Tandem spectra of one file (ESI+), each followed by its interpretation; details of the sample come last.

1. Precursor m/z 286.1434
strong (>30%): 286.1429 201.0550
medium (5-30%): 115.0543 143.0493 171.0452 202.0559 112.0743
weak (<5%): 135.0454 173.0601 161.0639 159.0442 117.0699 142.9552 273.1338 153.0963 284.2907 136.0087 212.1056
Ion formula C17H20NO3+; adduct and structure open. Class: Benzodioxoles. tR 5.0 min.
Assigned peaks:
m/z 115.0543 C9H7+
m/z 117.0699 C9H9+
m/z 143.0493 C10H7O+
m/z 159.0442 C10H7O2+
m/z 173.0601 C11H9O2+
m/z 201.0550 C12H9O3+
m/z 212.1056 C14H14NO+
m/z 286.1429 precursor

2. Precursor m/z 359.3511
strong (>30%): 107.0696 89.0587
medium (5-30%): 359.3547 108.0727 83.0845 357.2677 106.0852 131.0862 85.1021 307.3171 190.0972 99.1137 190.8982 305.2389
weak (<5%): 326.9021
Ion C22H47O3+, likely [M+H]+ of C22H46O3; structure open. tR 8.6 min.
Possible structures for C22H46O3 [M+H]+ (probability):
2-(2-octadecoxyethoxy)ethanol, CCCCCCCCCCCCCCCCCCOCCOCCO (42%)
2-[2-(16-methylheptadecoxy)ethoxy]ethanol, CC(C)CCCCCCCCCCCCCCCOCCOCCO (6%)
not listed (52%)
Assigned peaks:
m/z 83.0845 C6H11+
m/z 107.0696 C4H11O3+
m/z 359.3547 precursor

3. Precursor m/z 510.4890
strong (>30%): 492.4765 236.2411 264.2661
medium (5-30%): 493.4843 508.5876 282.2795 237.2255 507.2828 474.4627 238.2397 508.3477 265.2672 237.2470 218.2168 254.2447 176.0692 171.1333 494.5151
ceramide; Cer 18:1;O2/14:0; C32H63NO3; [M+H]+. Double-bond positions are not determined. tR 9.3 min.
Assigned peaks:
m/z 282.2795 C18H36NO+
m/z 492.4765 C32H62NO2+

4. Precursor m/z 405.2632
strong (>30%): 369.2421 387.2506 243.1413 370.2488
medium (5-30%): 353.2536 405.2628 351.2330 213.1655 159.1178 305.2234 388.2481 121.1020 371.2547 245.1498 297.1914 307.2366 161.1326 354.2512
Ion formula C24H37O5+; adduct and structure open. Class: Steroids and steroid derivatives. tR 4.4 min.
Possible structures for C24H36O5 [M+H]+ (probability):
2beta,3beta-Dihydroxy-6-oxo-5alpha-chol-7-en-24-oic acid, CC(CCC(=O)O)C1CCC2C3=CC(=O)C4CC(O)C(O)CC4(C)C3CCC21C (8%)
3alpha-Hydroxy-1,7-dioxo-5beta-cholan-24-oic Acid, CC(CCC(=O)O)C1CCC2C3C(=O)CC4CC(O)CC(=O)C4(C)C3CCC12C (4%)
not listed (88%)
Assigned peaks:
m/z 161.1326 C12H17+
m/z 351.2330 C24H31O2+
m/z 369.2421 C24H33O3+
m/z 370.2488 C24H34O3+•
m/z 387.2506 C24H35O4+
m/z 405.2628 precursor

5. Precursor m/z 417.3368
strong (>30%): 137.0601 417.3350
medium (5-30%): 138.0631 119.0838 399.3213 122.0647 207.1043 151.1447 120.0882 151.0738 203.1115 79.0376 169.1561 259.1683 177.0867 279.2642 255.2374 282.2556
Ion formula C27H45O3+; adduct and structure open. tR 6.5 min.
Assigned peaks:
m/z 137.0601 C8H9O2+
m/z 259.1683 C17H23O2+
m/z 417.3350 precursor

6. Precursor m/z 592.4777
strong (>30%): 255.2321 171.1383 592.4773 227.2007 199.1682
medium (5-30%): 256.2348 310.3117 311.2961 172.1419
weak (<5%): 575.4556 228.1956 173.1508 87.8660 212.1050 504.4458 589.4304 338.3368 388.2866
Ion C32H66NO8+, likely [M+NH4]+ of C32H62O8; structure open. tR 8.7 min.
Possible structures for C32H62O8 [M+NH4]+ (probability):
CCCCCCCCCCCCCC(=O)OCCOCCOCCOCCOCCOC(=O)CCCCCCC (in silico) (20%)
CCCCCCCCCCCC(=O)OCCOCCOCCOCCOCCOC(=O)CCCCCCCCC (4%)
not listed (76%)
Assigned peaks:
m/z 171.1383 C10H19O2+
m/z 199.1682 C12H23O2+
m/z 227.2007 C14H27O2+
m/z 255.2321 C16H31O2+
m/z 592.4773 precursor

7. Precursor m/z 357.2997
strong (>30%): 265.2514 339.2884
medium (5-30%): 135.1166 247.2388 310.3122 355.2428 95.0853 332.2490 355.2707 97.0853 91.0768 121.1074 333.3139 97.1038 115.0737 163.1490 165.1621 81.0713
Ion formula C21H41O4+; adduct and structure open. tR 7.2 min.
Assigned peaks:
m/z 95.0853 C7H11+
m/z 135.1166 C10H15+
m/z 265.2514 C18H33O+
m/z 339.2884 C21H39O3+

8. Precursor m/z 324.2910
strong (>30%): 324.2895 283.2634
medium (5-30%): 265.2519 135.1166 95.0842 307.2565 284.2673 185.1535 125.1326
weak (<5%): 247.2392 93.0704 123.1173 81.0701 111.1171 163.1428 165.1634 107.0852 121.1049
Ion formula C20H38NO2+; adduct and structure open. tR 6.5 min.
Assigned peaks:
m/z 81.0701 C6H9+
m/z 93.0704 C7H9+
m/z 107.0852 C8H11+
m/z 111.1171 C8H15+
m/z 123.1173 C9H15+
m/z 125.1326 C9H17+
m/z 135.1166 C10H15+
m/z 165.1634 C12H21+
m/z 185.1535 C11H21O2+
m/z 265.2519 C18H33O+
m/z 283.2634 C18H35O2+
m/z 324.2895 precursor

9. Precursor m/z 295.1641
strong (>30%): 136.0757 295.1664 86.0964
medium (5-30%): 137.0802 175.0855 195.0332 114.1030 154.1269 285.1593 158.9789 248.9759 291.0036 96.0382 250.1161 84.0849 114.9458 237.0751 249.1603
Ion C15H23N2O4+, likely [M+H]+ of C15H22N2O4; structure open. Class: Carboxylic acids and derivatives. tR 2.4 min.
Possible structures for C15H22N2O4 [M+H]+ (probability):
H-Tyr-Ile-OH, CCC(C)C(NC(=O)C(N)Cc1ccc(O)cc1)C(=O)O (4%)
H-Tyr-Leu-OH, CC(C)CC(NC(=O)C(N)Cc1ccc(O)cc1)C(=O)O (3%)
H-Leu-Tyr-OH, CC(C)CC(N)C(=O)NC(Cc1ccc(O)cc1)C(=O)O (3%)
not listed (90%)
Assigned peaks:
m/z 86.0964 C5H12N+
m/z 136.0757 C8H10NO+
m/z 175.0855 C10H11N2O+
m/z 249.1603 C14H21N2O2+
m/z 295.1664 precursor

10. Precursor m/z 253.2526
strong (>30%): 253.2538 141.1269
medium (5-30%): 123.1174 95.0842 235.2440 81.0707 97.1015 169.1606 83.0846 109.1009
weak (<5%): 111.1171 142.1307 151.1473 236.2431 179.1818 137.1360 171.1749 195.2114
Ion formula C17H33O+; adduct and structure open. tR 6.6 min.
Assigned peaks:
m/z 81.0707 C6H9+
m/z 83.0846 C6H11+
m/z 97.1015 C7H13+
m/z 109.1009 C8H13+
m/z 111.1171 C8H15+
m/z 123.1174 C9H15+
m/z 141.1269 C9H17O+
m/z 151.1473 C11H19+
m/z 253.2538 precursor

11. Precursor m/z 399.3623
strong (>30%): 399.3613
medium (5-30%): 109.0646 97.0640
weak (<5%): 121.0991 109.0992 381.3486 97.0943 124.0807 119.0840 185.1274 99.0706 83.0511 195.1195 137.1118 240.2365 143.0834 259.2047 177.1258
Ion C28H47O+, likely [M+H]+ of C28H46O; structure open. Class: Steroids and steroid derivatives. tR 9.6 min.
Possible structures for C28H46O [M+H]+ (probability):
CCC(C)CCCC(C)C1CCC2C3CCC4=CC(=O)CCC4(C)C3CCC12C (31%)
campest-4-en-3-one, CC(C)C(C)CCC(C)C1CCC2C3CCC4=CC(=O)CCC4(C)C3CCC12C (17%)
CC(C)CCCC(C)C1CCC2C3C(C)CC4=CC(=O)CCC4(C)C3CCC12C (6%)
CCC(CCCC(C)C)C1CCC2C3CCC4=CC(=O)CCC4(C)C3CCC12C (4%)
not listed (42%)
Assigned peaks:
m/z 97.0640 C6H9O+
m/z 109.0646 C7H9O+
m/z 259.2047 C18H27O+
m/z 381.3486 C28H45+
m/z 399.3613 precursor

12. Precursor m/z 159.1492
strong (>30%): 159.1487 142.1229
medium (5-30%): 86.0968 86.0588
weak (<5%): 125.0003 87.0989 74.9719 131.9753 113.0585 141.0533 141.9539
Ion C8H19N2O+, likely [M+H]+ of C8H18N2O; structure open. tR 0.5 min.
Possible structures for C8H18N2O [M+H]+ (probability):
C3:0 Cadaverine, CCC(=O)NCCCCCN (18%)
not listed (82%)
Assigned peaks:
m/z 86.0968 C5H12N+
m/z 142.1229 C8H16NO+
m/z 159.1487 precursor

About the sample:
Source: Homo sapiens
Acquired on: maXis impact HD
Study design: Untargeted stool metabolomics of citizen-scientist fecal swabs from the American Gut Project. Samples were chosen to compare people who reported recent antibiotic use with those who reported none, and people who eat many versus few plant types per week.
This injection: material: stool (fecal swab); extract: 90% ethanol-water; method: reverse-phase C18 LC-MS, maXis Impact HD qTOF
Data set: American Gut Phase 1 - Metabolomics
Tags: human, stool, fecal, metabolome
